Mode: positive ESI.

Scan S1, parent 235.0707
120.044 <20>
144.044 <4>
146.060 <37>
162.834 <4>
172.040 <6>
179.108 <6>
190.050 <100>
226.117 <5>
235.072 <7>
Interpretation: The ion is C11H11N2O4+. RT 8.1 min.
Chance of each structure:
  2-[(2-aminobenzoyl)amino]butanedioic acid, Nc1ccccc1C(=O)NC(CC(=O)O)C(=O)O as [M+H-H2O]+: 0.14
  O=C(O)CC1NC(=O)c2ccccc2NC1=O as [M+H]+: 0.03
  not listed: 0.83
Peak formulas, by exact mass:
  m/z 235.072 C11H11N2O4+ precursor
  m/z 190.050 C10H8NO3+ loss of CH3NO
  m/z 172.040 C10H6NO2+ loss of CH5NO2
  m/z 146.060 C9H8NO+ loss of C2H3NO3
  m/z 144.044 C9H6NO+ loss of C2H5NO3
  m/z 120.044 C7H6NO+

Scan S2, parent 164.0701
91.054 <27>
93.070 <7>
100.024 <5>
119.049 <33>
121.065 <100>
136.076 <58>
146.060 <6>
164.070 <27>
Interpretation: The ion is C9H10NO2+. RT 8.4 min.
Chance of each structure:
  Tyrosine, NC(Cc1ccc(O)cc1)C(=O)O as [M+H-H2O]+: 0.16
  O=CNC=Cc1ccc(O)cc1 as [M+H]+: 0.04
  not listed: 0.80
Peak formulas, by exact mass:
  m/z 164.070 C9H10NO2+ precursor
  m/z 146.060 C9H8NO+ loss of H2O
  m/z 136.076 C8H10NO+ loss of CO
  m/z 121.065 C8H9O+ loss of HNCO
  m/z 119.049 C8H7O+ loss of CH3NO
  m/z 93.070 C7H9+ loss of C2HNO2
  m/z 91.054 C7H7+ loss of C2H3NO2

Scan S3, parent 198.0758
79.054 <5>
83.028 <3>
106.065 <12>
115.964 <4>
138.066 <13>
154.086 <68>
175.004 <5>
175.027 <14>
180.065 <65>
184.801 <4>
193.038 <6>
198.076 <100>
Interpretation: The ion is C9H12NO4+. RT 8.3 min.
Peak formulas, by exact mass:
  m/z 198.076 C9H12NO4+ precursor
  m/z 180.065 C9H10NO3+ loss of H2O
  m/z 154.086 C8H12NO2+ loss of CO2
  m/z 106.065 C7H8N+ loss of C2H4O4
  m/z 79.054 C6H7+

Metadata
Organism: Homo sapiens
This injection: material: plasma; method: LC-MS/MS positive, data-dependent MS2 setting IE2
Data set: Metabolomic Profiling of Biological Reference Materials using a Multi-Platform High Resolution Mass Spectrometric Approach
